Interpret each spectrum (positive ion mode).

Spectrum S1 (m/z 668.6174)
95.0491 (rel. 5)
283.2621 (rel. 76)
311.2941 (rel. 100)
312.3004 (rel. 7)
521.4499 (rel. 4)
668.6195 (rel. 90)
Tentative composition C41H82NO5+. It comes off at 5.9 min.
Peak assignments: 95.0491 C6H7O+; 283.2621 C18H35O2+; 311.2941 C20H39O2+; 668.6195 precursor

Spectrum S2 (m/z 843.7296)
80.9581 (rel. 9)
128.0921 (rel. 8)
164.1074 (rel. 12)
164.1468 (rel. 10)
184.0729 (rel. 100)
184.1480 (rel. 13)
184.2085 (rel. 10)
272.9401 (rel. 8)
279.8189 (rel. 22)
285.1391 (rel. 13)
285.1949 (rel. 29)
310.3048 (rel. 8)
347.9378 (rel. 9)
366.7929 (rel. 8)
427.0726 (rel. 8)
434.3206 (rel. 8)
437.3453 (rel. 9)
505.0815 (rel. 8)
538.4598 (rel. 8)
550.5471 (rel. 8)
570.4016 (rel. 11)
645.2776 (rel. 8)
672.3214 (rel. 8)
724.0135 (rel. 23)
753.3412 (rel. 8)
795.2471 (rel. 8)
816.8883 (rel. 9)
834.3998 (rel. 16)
sphingomyelin; SM 44:1;O2; C49H99N2O6P; [M+H]+. It comes off at 8.3 min.
Peak assignments: 184.0729 C5H15NO4P+; 285.1949 C18H25N2O+

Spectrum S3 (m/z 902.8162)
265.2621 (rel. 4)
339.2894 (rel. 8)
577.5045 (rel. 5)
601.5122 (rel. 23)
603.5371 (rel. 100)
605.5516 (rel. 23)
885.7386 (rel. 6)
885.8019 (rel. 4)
Level 3: TG 54:3 | C57H104O6 | [M+NH4]+. It comes off at 11.1 min.
Peak assignments: 339.2894 C21H39O3+

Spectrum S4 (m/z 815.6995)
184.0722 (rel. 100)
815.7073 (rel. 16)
[M+H]+ of SM 42:1;O2, C47H95N2O6P (rule-based lipid annotation). It comes off at 7.2 min.
Peak assignments: 184.0722 C5H15NO4P+

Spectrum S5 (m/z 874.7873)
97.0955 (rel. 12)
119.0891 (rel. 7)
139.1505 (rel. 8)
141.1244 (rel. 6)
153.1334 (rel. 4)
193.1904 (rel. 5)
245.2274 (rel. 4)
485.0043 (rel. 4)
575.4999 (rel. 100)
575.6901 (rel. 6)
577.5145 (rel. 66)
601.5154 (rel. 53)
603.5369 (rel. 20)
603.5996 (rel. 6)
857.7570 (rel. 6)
triacylglycerol; TG 52:3; C55H100O6; [M+NH4]+. It comes off at 10.6 min.
Peak assignments: 575.4999 C37H67O4+; 577.5145 C37H69O4+; 601.5154 C39H69O4+; 857.7570 C55H101O6+ (loss of NH3)

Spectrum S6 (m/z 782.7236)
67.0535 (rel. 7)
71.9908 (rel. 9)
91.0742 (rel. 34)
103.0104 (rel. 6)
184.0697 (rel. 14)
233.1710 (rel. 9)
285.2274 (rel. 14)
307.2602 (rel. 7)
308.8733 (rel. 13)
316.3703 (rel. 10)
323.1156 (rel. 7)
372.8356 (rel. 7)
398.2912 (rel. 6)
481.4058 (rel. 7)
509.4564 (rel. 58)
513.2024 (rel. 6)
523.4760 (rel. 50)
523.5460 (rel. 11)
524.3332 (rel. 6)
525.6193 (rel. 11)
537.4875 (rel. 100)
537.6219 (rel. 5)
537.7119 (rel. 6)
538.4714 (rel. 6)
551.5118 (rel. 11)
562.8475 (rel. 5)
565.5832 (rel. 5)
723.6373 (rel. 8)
Tentative composition C48H96NO6+. It comes off at 10.3 min.
Peak assignments: 67.0535 C5H7+; 91.0742 C4H11O2+; 307.2602 C20H35O2+; 509.4564 C32H61O4+; 537.4875 C34H65O4+

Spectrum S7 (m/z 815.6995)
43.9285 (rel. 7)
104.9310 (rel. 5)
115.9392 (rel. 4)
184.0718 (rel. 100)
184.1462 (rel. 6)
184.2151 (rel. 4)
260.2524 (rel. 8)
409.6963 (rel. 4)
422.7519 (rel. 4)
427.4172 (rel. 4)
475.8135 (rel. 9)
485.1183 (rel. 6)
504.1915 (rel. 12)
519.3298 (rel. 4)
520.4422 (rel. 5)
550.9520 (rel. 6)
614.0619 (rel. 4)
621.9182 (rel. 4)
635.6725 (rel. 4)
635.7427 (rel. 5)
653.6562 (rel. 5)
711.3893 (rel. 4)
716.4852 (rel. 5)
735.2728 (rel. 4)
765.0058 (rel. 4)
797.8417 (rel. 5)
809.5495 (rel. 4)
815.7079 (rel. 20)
Fragments are those of a sphingomyelin. Mass fits SM 42:1;O2, C47H95N2O6P, as [M+H]+. It comes off at 8.0 min.
Peak assignments: 184.0718 C5H15NO4P+

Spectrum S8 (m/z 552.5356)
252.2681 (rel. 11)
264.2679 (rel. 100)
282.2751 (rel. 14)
Likely formula C35H69NO3 ([M+H]+, ion C35H70NO3+). (p = 0.99). It comes off at 6.1 min.
Peak assignments: 252.2681 C17H34N+; 264.2679 C18H34N+

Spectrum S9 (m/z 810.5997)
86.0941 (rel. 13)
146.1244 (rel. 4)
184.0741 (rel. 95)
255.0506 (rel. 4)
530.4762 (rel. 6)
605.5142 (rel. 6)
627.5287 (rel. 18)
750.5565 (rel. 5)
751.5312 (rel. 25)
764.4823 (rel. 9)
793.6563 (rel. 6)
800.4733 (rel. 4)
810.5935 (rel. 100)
Fragments are those of a phosphatidylcholine. Mass fits PC 38:4, C46H84NO8P, as [M+H]+. It comes off at 6.4 min.
Peak assignments: 184.0741 C12H10NO+; 530.4762 C31H64NO5+; 605.5142 C38H69O5+; 627.5287 C41H71O4+ (loss of C5H14NO4P); 810.5935 precursor

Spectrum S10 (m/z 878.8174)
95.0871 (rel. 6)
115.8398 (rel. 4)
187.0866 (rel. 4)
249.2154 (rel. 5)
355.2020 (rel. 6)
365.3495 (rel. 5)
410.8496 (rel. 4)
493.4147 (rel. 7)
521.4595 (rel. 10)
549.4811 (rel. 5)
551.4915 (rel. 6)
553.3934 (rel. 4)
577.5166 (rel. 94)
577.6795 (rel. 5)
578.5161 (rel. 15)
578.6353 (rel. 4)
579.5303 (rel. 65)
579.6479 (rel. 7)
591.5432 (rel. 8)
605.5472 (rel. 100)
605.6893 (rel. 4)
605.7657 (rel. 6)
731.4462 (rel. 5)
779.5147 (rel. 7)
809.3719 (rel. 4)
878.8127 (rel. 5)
Lipid: TG 52:1 (C55H104O6, [M+NH4]+). It comes off at 11.4 min.
Peak assignments: 577.5166 C37H69O4+; 579.5303 C37H71O4+; 605.5472 C39H73O4+; 878.8127 precursor

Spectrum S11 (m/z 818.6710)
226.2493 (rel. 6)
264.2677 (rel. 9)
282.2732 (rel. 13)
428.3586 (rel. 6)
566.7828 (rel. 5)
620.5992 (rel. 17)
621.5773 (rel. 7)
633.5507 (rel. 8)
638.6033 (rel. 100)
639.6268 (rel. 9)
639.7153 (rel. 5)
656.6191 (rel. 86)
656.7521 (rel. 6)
Likely formula C46H91NO10 ([M+H]+, ion C46H92NO10+). (p = 0.95). It comes off at 6.6 min.
Peak assignments: 264.2677 C18H34N+; 621.5773 C40H77O4+ (loss of C6H15NO6); 638.6033 C40H80NO4+ (loss of C6H12O6); 639.6268 C41H83O4+ (loss of C5H9NO6); 656.6191 C40H82NO5+ (loss of C6H10O5)

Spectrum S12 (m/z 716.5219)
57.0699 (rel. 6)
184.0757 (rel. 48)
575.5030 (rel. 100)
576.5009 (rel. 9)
Composition C39H75NO8P+; not identified further. (p = 1.00). It comes off at 5.3 min.
Peak assignments: 57.0699 C4H9+; 184.0757 C12H10NO+; 575.5030 C37H67O4+ (loss of C2H8NO4P)

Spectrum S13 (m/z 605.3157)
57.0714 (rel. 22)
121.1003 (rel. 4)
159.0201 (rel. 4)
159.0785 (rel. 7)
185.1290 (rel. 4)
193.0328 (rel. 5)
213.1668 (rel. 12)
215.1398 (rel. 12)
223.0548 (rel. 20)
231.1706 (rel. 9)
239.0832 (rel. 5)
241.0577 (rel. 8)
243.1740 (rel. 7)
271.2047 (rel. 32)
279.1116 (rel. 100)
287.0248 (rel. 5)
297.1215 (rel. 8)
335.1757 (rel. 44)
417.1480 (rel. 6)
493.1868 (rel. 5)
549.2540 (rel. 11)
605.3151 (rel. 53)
Level 3: C33H50O6P2 | [M+H]+ | Bis (2,4-di-tert-butylphenyl) pentaerythritol diphosphite or isomer | CC(C)(C)c1ccc(OP2OCC3(CO2)COP(Oc2ccc(C(C)(C)C)cc2C(C)(C)C)OC3)c(C(C)(C)C)c1. It comes off at 5.5 min.
Peak assignments: 243.1740 C17H23O+; 271.2047 C19H27O+; 279.1116 C8H25O6P2+; 335.1757 C19H28O3P+; 605.3151 precursor

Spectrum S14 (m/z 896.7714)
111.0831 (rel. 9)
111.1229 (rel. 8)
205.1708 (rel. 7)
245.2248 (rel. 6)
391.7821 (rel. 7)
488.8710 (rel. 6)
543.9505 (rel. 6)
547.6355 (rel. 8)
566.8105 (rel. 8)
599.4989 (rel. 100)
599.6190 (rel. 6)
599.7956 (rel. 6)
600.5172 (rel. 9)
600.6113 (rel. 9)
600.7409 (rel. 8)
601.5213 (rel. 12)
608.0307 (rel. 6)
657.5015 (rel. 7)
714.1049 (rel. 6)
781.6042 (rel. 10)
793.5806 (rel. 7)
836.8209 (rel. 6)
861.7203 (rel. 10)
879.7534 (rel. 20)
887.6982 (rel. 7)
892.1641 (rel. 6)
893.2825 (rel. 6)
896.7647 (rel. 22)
Lipid: TG 54:6 (C57H98O6, [M+NH4]+). It comes off at 9.9 min.
Peak assignments: 245.2248 C18H29+; 599.4989 C39H67O4+; 600.5172 C35H70NO6+; 896.7647 precursor

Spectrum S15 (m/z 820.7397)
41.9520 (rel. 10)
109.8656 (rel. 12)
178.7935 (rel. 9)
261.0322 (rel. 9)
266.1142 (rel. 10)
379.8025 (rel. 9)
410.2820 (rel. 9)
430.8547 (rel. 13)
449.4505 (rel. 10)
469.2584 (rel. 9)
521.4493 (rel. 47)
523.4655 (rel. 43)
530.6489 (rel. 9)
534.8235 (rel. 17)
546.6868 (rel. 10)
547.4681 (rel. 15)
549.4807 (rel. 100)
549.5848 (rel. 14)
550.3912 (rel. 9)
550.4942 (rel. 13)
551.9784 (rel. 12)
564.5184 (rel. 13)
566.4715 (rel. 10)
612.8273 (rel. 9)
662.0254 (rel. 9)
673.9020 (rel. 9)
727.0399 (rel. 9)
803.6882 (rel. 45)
triacylglycerol; TG 48:2; C51H94O6; [M+NH4]+. It comes off at 10.3 min.
Peak assignments: 266.1142 C14H18O5+•; 547.4681 C35H63O4+

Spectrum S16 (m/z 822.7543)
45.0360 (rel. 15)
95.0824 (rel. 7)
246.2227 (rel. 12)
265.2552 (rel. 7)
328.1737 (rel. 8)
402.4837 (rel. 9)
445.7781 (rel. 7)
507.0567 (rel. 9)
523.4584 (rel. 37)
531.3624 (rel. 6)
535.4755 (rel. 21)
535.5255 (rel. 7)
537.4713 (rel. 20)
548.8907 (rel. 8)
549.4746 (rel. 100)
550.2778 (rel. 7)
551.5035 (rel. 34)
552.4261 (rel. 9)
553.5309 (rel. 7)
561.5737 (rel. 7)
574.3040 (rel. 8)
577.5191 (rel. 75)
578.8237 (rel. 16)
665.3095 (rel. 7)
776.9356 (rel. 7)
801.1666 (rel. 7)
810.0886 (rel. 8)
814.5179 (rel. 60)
Composition C51H100NO6+; not identified further. (p = 0.99). It comes off at 10.5 min.
Peak assignments: 549.4746 C34H63NO4+•; 551.5035 C35H67O4+; 577.5191 C37H69O4+

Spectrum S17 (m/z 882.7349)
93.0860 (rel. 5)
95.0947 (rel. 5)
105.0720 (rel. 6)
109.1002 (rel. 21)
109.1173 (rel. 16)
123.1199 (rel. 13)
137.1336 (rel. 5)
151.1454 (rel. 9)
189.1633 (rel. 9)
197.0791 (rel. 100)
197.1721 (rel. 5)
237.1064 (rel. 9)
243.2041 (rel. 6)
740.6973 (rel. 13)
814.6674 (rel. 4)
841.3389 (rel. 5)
Likely formula C59H92O4 ([M+NH4]+, ion C59H96NO4+). (p = 0.96). It comes off at 9.1 min.
Peak assignments: 109.1002 C8H13+; 189.1633 C14H21+; 197.0791 C10H13O4+; 814.6674 C54H88NO4+ (loss of C5H8)
Structure candidates for C59H92O4 [M+NH4]+, most likely first: Ubiquinol, COc1c(O)c(C)c(CC=C(C)CCC=C(C)CCC=C(C)CCC=C(C)CCC=C(C)CCC=C(C)CCC=C(C)CCC=C(C)CCC=C(C)CCC=C(C)C)c(O)c1OC: 49%; other: 51%

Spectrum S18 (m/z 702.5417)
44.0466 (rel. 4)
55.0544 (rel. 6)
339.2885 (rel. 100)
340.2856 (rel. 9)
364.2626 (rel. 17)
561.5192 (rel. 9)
Level 3: C39H76NO7P | [M+H]+ | PE O-34:2 or isomer. It comes off at 6.1 min.
Peak assignments: 339.2885 C21H39O3+; 364.2626 C25H34NO+

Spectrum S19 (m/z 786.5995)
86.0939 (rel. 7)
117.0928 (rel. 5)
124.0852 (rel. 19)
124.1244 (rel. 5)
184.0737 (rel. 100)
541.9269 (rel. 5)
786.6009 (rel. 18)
Level 3: PC 36:2 | C44H84NO8P | [M+H]+. It comes off at 6.1 min.

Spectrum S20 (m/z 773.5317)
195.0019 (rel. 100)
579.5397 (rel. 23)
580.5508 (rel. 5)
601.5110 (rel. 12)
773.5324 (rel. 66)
Likely formula C40H79O10P ([M+Na]+, ion C40H79NaO10P+). (p = 0.93). It comes off at 5.7 min.
Peak assignments: 195.0019 C3H9NaO6P+; 773.5324 precursor

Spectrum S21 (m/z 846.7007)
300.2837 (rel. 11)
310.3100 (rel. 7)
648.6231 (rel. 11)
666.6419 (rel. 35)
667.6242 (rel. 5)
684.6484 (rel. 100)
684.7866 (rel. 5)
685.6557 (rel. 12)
Likely formula C48H95NO10 ([M+H]+, ion C48H96NO10+). Likely class: Sphingolipids. (p = 0.92). It comes off at 7.3 min.
Peak assignments: 310.3100 C20H40NO+; 648.6231 C42H82NO3+ (loss of C6H14O7); 684.6484 C42H86NO5+ (loss of C6H10O5)

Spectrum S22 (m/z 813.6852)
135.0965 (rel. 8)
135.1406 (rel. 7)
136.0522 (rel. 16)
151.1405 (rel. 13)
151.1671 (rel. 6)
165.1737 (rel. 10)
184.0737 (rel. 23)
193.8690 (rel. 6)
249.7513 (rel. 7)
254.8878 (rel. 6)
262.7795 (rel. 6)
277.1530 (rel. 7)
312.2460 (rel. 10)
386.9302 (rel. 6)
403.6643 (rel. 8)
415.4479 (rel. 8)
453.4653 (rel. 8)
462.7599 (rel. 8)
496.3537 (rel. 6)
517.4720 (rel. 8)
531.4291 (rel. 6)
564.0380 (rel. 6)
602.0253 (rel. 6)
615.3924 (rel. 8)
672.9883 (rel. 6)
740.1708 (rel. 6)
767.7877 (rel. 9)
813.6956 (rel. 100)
Fragments are those of a sphingomyelin. Mass fits SM 42:2;O2, C47H93N2O6P, as [M+H]+. Sum composition; the individual chains are not resolved. It comes off at 10.4 min.
Peak assignments: 184.0737 C5H15NO4P+; 277.1530 C15H21N2O3+; 453.4653 C30H61O2+; 531.4291 C29H60N2O4P+

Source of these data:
Preparation in this study: Urine frozen at -80 C; analysed by Q-TOF LC-MS/MS in positive mode; pooled group samples injected at two volumes.
Sample: run type: pooled QC; method: Q-TOF LC-MS/MS positive mode
Study: Metabolomics Workbench ST000329 - GNPS - Minimal change disease and focal segmental sclerosis in urine
